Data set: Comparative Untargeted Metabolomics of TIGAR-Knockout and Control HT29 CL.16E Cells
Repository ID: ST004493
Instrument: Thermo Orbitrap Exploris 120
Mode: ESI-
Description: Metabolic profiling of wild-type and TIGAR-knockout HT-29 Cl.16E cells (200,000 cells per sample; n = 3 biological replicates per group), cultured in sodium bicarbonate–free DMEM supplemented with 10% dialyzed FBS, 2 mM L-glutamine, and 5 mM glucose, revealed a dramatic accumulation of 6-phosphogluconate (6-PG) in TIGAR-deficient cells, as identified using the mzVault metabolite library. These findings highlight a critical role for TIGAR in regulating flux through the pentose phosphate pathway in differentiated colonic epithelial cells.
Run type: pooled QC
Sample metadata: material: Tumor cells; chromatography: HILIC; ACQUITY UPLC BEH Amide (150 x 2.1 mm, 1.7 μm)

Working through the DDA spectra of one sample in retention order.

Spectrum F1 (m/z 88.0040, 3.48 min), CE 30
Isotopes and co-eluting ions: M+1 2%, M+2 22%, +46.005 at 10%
VERY STRONG (>60%) at m/z 88.004 [C2H2NO3- precursor].
STRONG (25-60%) at m/z 44.014 [CH2NO- (CO2 lost)]	43.019.
MEDIUM (5-25%) at m/z 41.999 [CNO- (CH2O2 lost)]	41.003	70.946.
Result: The ion is C2H2NO3-.

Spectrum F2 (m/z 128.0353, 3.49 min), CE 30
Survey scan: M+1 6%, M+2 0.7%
VERY STRONG (>60%) at m/z 128.035 [C5H6NO3- precursor].
WEAK (<5%) at m/z 85.029 [C4H5O2- (HNCO lost)]	84.045 [C4H6NO- (CO2 lost)]	41.999 [CNO- (C4H6O2 lost)]	82.030 [C4H4NO- (CH2O2 lost)]	101.024 [C4H5O3- (HCN lost)].
Result: The ion is C5H6NO3-.

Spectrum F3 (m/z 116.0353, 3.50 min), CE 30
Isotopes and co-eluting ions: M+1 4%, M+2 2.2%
VERY STRONG (>60%) at m/z 73.029 [C3H5O2- (HNCO lost)].
MEDIUM (5-25%) at m/z 71.014 [C3H3O2- (CH3NO lost)]	98.025 [C4H4NO2- (H2O lost)]	99.009 [C4H3O3- (NH3 lost)]	116.035 [C4H6NO3- precursor]	72.046 [C3H6NO- (CO2 lost)].
WEAK (<5%) at m/z 43.019 [C2H3O- (C2H3NO2 lost)]	74.025.
Result: C4H6NO3-; most likely C4H7NO3 as [M-H]-. No structure assigned.
Structure candidates for C4H7NO3 [M-H]-, most likely first: 0.20 Succinamic acid, NC(=O)CCC(=O)O; 0.80 something else

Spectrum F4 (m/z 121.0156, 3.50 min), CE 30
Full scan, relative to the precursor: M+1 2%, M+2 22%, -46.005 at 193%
VERY STRONG (>60%) at m/z 93.021	121.015 [C4HN4O- precursor].
MEDIUM (5-25%) at m/z 66.010	41.014	41.998	65.014 [C3HN2- (CN2O lost)].
WEAK (<5%) at m/z 62.043.
Result: The ion is C4HN4O-.

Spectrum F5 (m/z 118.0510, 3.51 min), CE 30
VERY STRONG (>60%) at m/z 73.029 [C3H5O2- (CH3NO lost)].
MEDIUM (5-25%) at m/z 59.014 [C2H3O2- (C2H5NO lost)]	99.009	74.025 [C2H4NO2- (C2H4O lost)]	74.033.
WEAK (<5%) at m/z 118.051 [C4H8NO3- precursor]	71.014	43.019	90.010.
Result: The ion is C4H8NO3-.

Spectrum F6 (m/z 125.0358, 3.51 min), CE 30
VERY STRONG (>60%) at m/z 41.999 [CNO- (C4H5NO lost)]	125.036 [C5H5N2O2- precursor]	72.943.
STRONG (25-60%) at m/z 41.014	82.029 [C4H4NO- (HNCO lost)]	70.946	96.993.
Result: The ion is C5H5N2O2-.

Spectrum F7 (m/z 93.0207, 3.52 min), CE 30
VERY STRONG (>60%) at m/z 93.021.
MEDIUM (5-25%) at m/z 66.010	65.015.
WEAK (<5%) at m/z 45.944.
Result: C3HN4-; most likely C3H2N4 as [M-H]-. No structure assigned.

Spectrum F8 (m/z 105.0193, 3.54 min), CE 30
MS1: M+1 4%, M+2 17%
VERY STRONG (>60%) at m/z 105.019 [C3H5O4- precursor].
STRONG (25-60%) at m/z 75.009 [C2H3O3- (CH2O lost)]	74.025.
MEDIUM (5-25%) at m/z 59.014 [C2H3O2- (CH2O2 lost)]	44.998 [CHO2- (C2H4O2 lost)].
WEAK (<5%) at m/z 59.997	72.993 [C2HO3- (CH4O lost)]	72.009	60.009	56.998.
Result: The ion is C3H5O4-. Class: Organooxygen compounds.

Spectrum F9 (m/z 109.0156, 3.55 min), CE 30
VERY STRONG (>60%) at m/z 109.016 [C3HN4O- precursor].
STRONG (25-60%) at m/z 66.010.
MEDIUM (5-25%) at m/z 41.999 [CNO- (C2HN3 lost)]	80.965	41.015	66.035.
Result: The ion is C3HN4O-.

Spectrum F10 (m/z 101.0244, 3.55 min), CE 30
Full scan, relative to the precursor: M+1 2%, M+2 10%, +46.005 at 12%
VERY STRONG (>60%) at m/z 101.024 [C4H5O3- precursor]	57.035 [C3H5O- (CO2 lost)].
MEDIUM (5-25%) at m/z 41.999	58.030	73.041	55.019 [C3H3O- (CH2O2 lost)]	73.029 [C3H5O2- (CO lost)]	56.014	74.025	72.009.
Result: The ion is C4H5O3-.

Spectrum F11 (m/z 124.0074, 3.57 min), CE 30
VERY STRONG (>60%) at m/z 124.007 [C2H6NO3S- precursor].
STRONG (25-60%) at m/z 79.957	94.981 [CH3O3S- (CH3N lost)]	41.999 [CNO- (CH6O2S lost)].
MEDIUM (5-25%) at m/z 80.965 [HO3S- (C2H5N lost)]	97.041	82.030	95.976	96.993	80.051.
Result: The ion is C2H6NO3S-.

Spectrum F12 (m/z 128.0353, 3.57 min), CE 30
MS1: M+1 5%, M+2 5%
VERY STRONG (>60%) at m/z 86.025 [C3H4NO2- (C2H2O lost)]	128.035 [C5H6NO3- precursor].
STRONG (25-60%) at m/z 85.041.
MEDIUM (5-25%) at m/z 41.999 [CNO- (C4H6O2 lost)]	100.040 [C4H6NO2- (CO lost)].
WEAK (<5%) at m/z 84.045	82.030.
Result: The ion is C5H6NO3-. Class: Carboxylic acids and derivatives.

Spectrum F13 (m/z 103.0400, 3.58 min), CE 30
VERY STRONG (>60%) at m/z 59.014 [C2H3O2- (C2H4O lost)]	73.029 [C3H5O2- (CH2O lost)].
STRONG (25-60%) at m/z 103.040 [C4H7O3- precursor].
WEAK (<5%) at m/z 60.009	57.035	74.025	58.038	58.030.
Result: The ion is C4H7O3-.

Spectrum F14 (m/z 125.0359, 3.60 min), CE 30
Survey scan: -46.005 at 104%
VERY STRONG (>60%) at m/z 82.030 [C4H4NO- (HNCO lost)].
MEDIUM (5-25%) at m/z 41.999 [CNO- (C4H5NO lost)]	125.035 [C5H5N2O2- precursor].
WEAK (<5%) at m/z 79.957	82.005	84.045.
Result: The ion is C5H5N2O2-.

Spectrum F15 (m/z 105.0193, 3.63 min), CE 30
VERY STRONG (>60%) at m/z 105.019 [C3H5O4- precursor].
STRONG (25-60%) at m/z 75.009 [C2H3O3- (CH2O lost)].
MEDIUM (5-25%) at m/z 74.025	59.996	59.014 [C2H3O2- (CH2O2 lost)]	60.009	44.998 [CHO2- (C2H4O2 lost)].
WEAK (<5%) at m/z 72.993 [C2HO3- (CH4O lost)]	65.014	72.009.
Result: The ion is C3H5O4-.

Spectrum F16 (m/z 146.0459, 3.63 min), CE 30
VERY STRONG (>60%) at m/z 41.999 [CNO- (C4H8O3 lost)].
STRONG (25-60%) at m/z 101.036.
MEDIUM (5-25%) at m/z 66.010	74.025 [C2H4NO2- (C3H4O2 lost)]	92.012	87.009 [C3H3O3- (C2H5NO lost)]	116.035 [C4H6NO3- (CH2O lost)]	108.991	119.024	84.046 [C4H6NO- (CH2O3 lost)].
Result: The ion is C5H8NO4-.

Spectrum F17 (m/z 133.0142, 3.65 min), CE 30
VERY STRONG (>60%) at m/z 71.014 [C3H3O2- (CH2O3 lost)].
STRONG (25-60%) at m/z 59.014 [C2H3O2- (C2H2O3 lost)]	107.036	115.004 [C4H3O4- (H2O lost)]	41.999.
MEDIUM (5-25%) at m/z 66.010	74.025	89.024 [C3H5O3- (CO2 lost)]	72.993 [C2HO3- (C2H4O2 lost)]	133.014 [C4H5O5- precursor].
Result: The ion is C4H5O5-.

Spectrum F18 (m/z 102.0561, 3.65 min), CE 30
VERY STRONG (>60%) at m/z 59.014 [C2H3O2- (C2H5N lost)]	57.035 [C3H5O- (CH3NO lost)].
STRONG (25-60%) at m/z 102.056 [C4H8NO2- precursor]	73.029 [C3H5O2- (CH3N lost)]	58.030 [C2H4NO- (C2H4O lost)].
MEDIUM (5-25%) at m/z 74.025 [C2H4NO2- (C2H4 lost)]	41.999 [CNO- (C3H8O lost)]	55.019 [C3H3O- (CH5NO lost)].
Result: C4H8NO2-; most likely C4H9NO2 as [M-H]-. No structure assigned.

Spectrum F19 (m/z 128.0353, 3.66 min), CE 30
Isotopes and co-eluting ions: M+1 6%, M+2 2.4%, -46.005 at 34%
VERY STRONG (>60%) at m/z 128.035 [C5H6NO3- precursor].
MEDIUM (5-25%) at m/z 66.035 [C4H4N- (CH2O3 lost)]	57.035 [C3H5O- (C2HNO2 lost)]	86.025 [C3H4NO2- (C2H2O lost)]	41.999 [CNO- (C4H6O2 lost)]	58.994.
WEAK (<5%) at m/z 84.045 [C4H6NO- (CO2 lost)]	85.030 [C4H5O2- (HNCO lost)]	82.030 [C4H4NO- (CH2O2 lost)]	83.050.
Result: The ion is C5H6NO3-.

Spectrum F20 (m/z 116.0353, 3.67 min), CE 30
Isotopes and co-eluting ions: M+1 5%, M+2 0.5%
VERY STRONG (>60%) at m/z 74.025 [C2H4NO2- (C2H2O lost)].
STRONG (25-60%) at m/z 73.029 [C3H5O2- (HNCO lost)].
MEDIUM (5-25%) at m/z 98.025 [C4H4NO2- (H2O lost)]	71.014 [C3H3O2- (CH3NO lost)]	59.014 [C2H3O2- (C2H3NO lost)]	72.046 [C3H6NO- (CO2 lost)]	116.035 [C4H6NO3- precursor]	41.999 [CNO- (C3H6O2 lost)]	90.010	87.009 [C3H3O3- (CH3N lost)].
Result: The ion is C4H6NO3-.

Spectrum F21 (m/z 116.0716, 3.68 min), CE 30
VERY STRONG (>60%) at m/z 74.025 [C2H4NO2- (C3H6 lost)].
STRONG (25-60%) at m/z 73.030 [C3H5O2- (C2H5N lost)]	98.025.
MEDIUM (5-25%) at m/z 72.045 [C3H6NO- (C2H4O lost)]	71.014 [C3H3O2- (C2H7N lost)]	59.014 [C2H3O2- (C3H7N lost)]	116.072 [C5H10NO2- precursor]	41.999 [CNO- (C4H10O lost)]	44.998 [CHO2- (C4H9N lost)].
WEAK (<5%) at m/z 87.009.
Result: C5H10NO2-; most likely C5H11NO2 as [M-H]-. No structure assigned.
Structure candidates for C5H11NO2 [M-H]-, most likely first: 0.13 VALINE, CC(C)C(N)C(=O)O; 0.87 something else

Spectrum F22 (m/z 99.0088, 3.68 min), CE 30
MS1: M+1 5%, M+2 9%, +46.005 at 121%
VERY STRONG (>60%) at m/z 99.009 [C4H3O3- precursor]	72.993 [C2HO3- (C2H2 lost)].
STRONG (25-60%) at m/z 55.019 [C3H3O- (CO2 lost)]	41.999	71.014 [C3H3O2- (CO lost)].
MEDIUM (5-25%) at m/z 41.003 [C2HO- (C2H2O2 lost)]	70.030.
Result: The ion is C4H3O3-.

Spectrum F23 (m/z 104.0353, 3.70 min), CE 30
VERY STRONG (>60%) at m/z 60.009 [CH2NO2- (C2H4O lost)].
STRONG (25-60%) at m/z 59.014 [C2H3O2- (CH3NO lost)].
MEDIUM (5-25%) at m/z 74.025 [C2H4NO2- (CH2O lost)]	75.009 [C2H3O3- (CH3N lost)]	41.999 [CNO- (C2H6O2 lost)]	104.035 [C3H6NO3- precursor]	73.030.
WEAK (<5%) at m/z 44.998 [CHO2- (C2H5NO lost)]	57.035.
Result: C3H6NO3-; most likely C3H7NO3 as [M-H]-. No structure assigned.
Structure candidates for C3H7NO3 [M-H]-, most likely first: 0.14 2-nitro-1-propanol, CC(CO)[N+](=O)[O-]; 0.10 SERINE, NC(CO)C(=O)O; 0.03 3-Nitropropanol, O=[N+]([O-])CCCO; 0.03 N,N-bis(hydroxymethyl)formamide, O=CN(CO)CO; 0.70 something else

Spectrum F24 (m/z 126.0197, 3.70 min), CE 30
VERY STRONG (>60%) at m/z 82.030 [C4H4NO- (CO2 lost)].
MEDIUM (5-25%) at m/z 41.999 [CNO- (C4H4O2 lost)]	126.020 [C5H4NO3- precursor]	83.050.
WEAK (<5%) at m/z 84.046	84.009 [C3H2NO2- (C2H2O lost)]	41.015	68.044.
Result: C5H4NO3-; most likely C5H5NO3 as [M-H]-. No structure assigned.
Structure candidates for C5H5NO3 [M-H]-, most likely first: 0.13 5-oxo-1,2-dihydropyrrole-3-carboxylic acid, O=C1C=C(C(=O)O)CN1; 0.05 1H-Pyrrole-2-carboxylic acid, 4,5-dihydro-5-oxo-, O=C1CC=C(C(=O)O)N1; 0.04 4-isocyanatobut-2-enoic acid, O=C=NCC=CC(=O)O; 0.78 something else

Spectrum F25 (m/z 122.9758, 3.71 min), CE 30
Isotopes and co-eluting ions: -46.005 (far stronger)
VERY STRONG (>60%) at m/z 122.976 [C2H3O4S- precursor].
STRONG (25-60%) at m/z 94.981 [CH3O3S- (CO lost)]	79.957.
MEDIUM (5-25%) at m/z 41.999	82.030	81.046	67.030.
WEAK (<5%) at m/z 95.014	95.976	92.965 [CHO3S- (CH2O lost)].
Result: The ion is C2H3O4S-.

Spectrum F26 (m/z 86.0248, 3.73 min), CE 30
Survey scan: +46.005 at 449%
VERY STRONG (>60%) at m/z 86.025 [C3H4NO2- precursor].
STRONG (25-60%) at m/z 41.999 [CNO- (C2H4O lost)]	41.003 [C2HO- (CH3NO lost)]	58.030 [C2H4NO- (CO lost)].
MEDIUM (5-25%) at m/z 43.019 [C2H3O- (HNCO lost)]	59.014 [C2H3O2- (HCN lost)].
Result: The ion is C3H4NO2-.

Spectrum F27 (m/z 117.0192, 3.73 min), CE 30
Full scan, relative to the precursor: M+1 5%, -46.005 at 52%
VERY STRONG (>60%) at m/z 59.014 [C2H3O2- (C2H2O2 lost)]	73.029 [C3H5O2- (CO2 lost)]	117.020 [C4H5O4- precursor]	71.014 [C3H3O2- (CH2O2 lost)].
STRONG (25-60%) at m/z 74.025.
MEDIUM (5-25%) at m/z 98.025	89.024 [C3H5O3- (CO lost)]	87.009 [C3H3O3- (CH2O lost)]	72.045	99.009 [C4H3O3- (H2O lost)].
Result: The ion is C4H5O4-.

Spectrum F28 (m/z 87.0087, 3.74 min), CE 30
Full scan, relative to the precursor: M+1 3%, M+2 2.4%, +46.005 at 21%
VERY STRONG (>60%) at m/z 87.009 [C3H3O3- precursor].
MEDIUM (5-25%) at m/z 41.003 [C2HO- (CH2O2 lost)].
WEAK (<5%) at m/z 41.999	59.014 [C2H3O2- (CO lost)]	43.019 [C2H3O- (CO2 lost)]	58.030.
Result: The ion is C3H3O3-.

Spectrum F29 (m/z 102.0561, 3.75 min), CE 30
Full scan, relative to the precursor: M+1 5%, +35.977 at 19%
VERY STRONG (>60%) at m/z 102.056 [C4H8NO2- precursor]	59.014 [C2H3O2- (C2H5N lost)].
STRONG (25-60%) at m/z 57.035 [C3H5O- (CH3NO lost)]	73.030 [C3H5O2- (CH3N lost)].
MEDIUM (5-25%) at m/z 58.030 [C2H4NO- (C2H4O lost)]	73.041	56.996	64.950.
Result: The ion is C4H8NO2-.

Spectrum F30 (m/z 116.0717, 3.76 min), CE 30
VERY STRONG (>60%) at m/z 73.029 [C3H5O2- (C2H5N lost)]	98.025	71.014 [C3H3O2- (C2H7N lost)]	59.014 [C2H3O2- (C3H7N lost)].
STRONG (25-60%) at m/z 72.046 [C3H6NO- (C2H4O lost)]	116.072 [C5H10NO2- precursor]	74.025 [C2H4NO2- (C3H6 lost)]	99.009.
MEDIUM (5-25%) at m/z 41.999 [CNO- (C4H10O lost)]	89.024.
Result: C5H10NO2-; most likely C5H11NO2 as [M-H]-. No structure assigned.

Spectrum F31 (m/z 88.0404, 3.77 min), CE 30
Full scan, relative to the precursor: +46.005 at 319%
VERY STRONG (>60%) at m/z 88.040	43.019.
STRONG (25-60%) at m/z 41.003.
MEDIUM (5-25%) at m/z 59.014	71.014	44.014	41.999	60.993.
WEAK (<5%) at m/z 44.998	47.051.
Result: Not annotated.

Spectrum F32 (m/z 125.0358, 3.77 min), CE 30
VERY STRONG (>60%) at m/z 125.035 [C5H5N2O2- precursor]	82.030 [C4H4NO- (HNCO lost)].
STRONG (25-60%) at m/z 41.999 [CNO- (C4H5NO lost)]	97.041 [C4H5N2O- (CO lost)].
MEDIUM (5-25%) at m/z 84.009 [C3H2NO2- (C2H3N lost)]	79.957	95.025 [C4H3N2O- (CH2O lost)].
Result: The ion is C5H5N2O2-.

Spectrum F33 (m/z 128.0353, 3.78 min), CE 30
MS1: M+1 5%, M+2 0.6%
VERY STRONG (>60%) at m/z 128.035 [C5H6NO3- precursor].
WEAK (<5%) at m/z 66.035 [C4H4N- (CH2O3 lost)]	84.045 [C4H6NO- (CO2 lost)]	58.994	85.029 [C4H5O2- (HNCO lost)]	82.030 [C4H4NO- (CH2O2 lost)]	41.998 [CNO- (C4H6O2 lost)]	86.025 [C3H4NO2- (C2H2O lost)]	110.025 [C5H4NO2- (H2O lost)]	57.035 [C3H5O- (C2HNO2 lost)].
Result: The ion is C5H6NO3-.

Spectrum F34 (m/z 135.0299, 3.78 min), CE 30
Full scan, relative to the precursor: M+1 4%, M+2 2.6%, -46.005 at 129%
VERY STRONG (>60%) at m/z 75.009 [C2H3O3- (C2H4O2 lost)]	109.942	135.030 [C4H7O5- precursor].
MEDIUM (5-25%) at m/z 117.019 [C4H5O4- (H2O lost)]	66.010	59.014 [C2H3O2- (C2H4O3 lost)]	78.959.
WEAK (<5%) at m/z 93.020	89.025 [C3H5O3- (CH2O2 lost)]	108.032.
Result: The ion is C4H7O5-.

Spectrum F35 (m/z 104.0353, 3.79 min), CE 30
VERY STRONG (>60%) at m/z 60.009 [CH2NO2- (C2H4O lost)].
MEDIUM (5-25%) at m/z 59.014 [C2H3O2- (CH3NO lost)]	74.025 [C2H4NO2- (CH2O lost)]	41.999 [CNO- (C2H6O2 lost)]	104.035 [C3H6NO3- precursor].
WEAK (<5%) at m/z 73.029	57.035	75.009.
Result: C3H6NO3-; most likely C3H7NO3 as [M-H]-. No structure assigned.

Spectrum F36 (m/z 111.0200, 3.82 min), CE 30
VERY STRONG (>60%) at m/z 111.020 [C4H3N2O2- precursor].
STRONG (25-60%) at m/z 67.030 [C3H3N2- (CO2 lost)]	41.999 [CNO- (C3H3NO lost)]	80.965	66.035.
MEDIUM (5-25%) at m/z 68.025	41.015	68.002 [C2N2O-•]	40.019 [C2H2N- (C2HNO2 lost)]	55.019 [C3H3O- (CN2O lost)].
Result: C4H3N2O2-; most likely C4H4N2O2 as [M-H]-. No structure assigned.
Structure candidates for C4H4N2O2 [M-H]-, most likely first: 0.22 Uracil, O=c1cc[nH]c(=O)[nH]1; 0.08 5-methylimidazole-2,4-dione, CC1=NC(=O)NC1=O; 0.70 something else

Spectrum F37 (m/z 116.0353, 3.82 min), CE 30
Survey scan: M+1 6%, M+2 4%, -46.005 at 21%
VERY STRONG (>60%) at m/z 98.025 [C4H4NO2- (H2O lost)]	72.045 [C3H6NO- (CO2 lost)].
STRONG (25-60%) at m/z 116.036 [C4H6NO3- precursor]	71.014 [C3H3O2- (CH3NO lost)]	73.029 [C3H5O2- (HNCO lost)].
MEDIUM (5-25%) at m/z 59.014 [C2H3O2- (C2H3NO lost)]	41.999 [CNO- (C3H6O2 lost)]	99.009 [C4H3O3- (NH3 lost)]	44.998 [CHO2- (C3H5NO lost)]	87.009 [C3H3O3- (CH3N lost)].
Result: The ion is C4H6NO3-.

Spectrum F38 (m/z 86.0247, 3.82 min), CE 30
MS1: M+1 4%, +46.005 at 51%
VERY STRONG (>60%) at m/z 41.003 [C2HO- (CH3NO lost)]	86.025 [C3H4NO2- precursor]	41.999 [CNO- (C2H4O lost)].
STRONG (25-60%) at m/z 58.030 [C2H4NO- (CO lost)]	59.014 [C2H3O2- (HCN lost)]	43.019 [C2H3O- (HNCO lost)].
MEDIUM (5-25%) at m/z 44.014 [CH2NO- (C2H2O lost)]	40.007.
Result: The ion is C3H4NO2-.
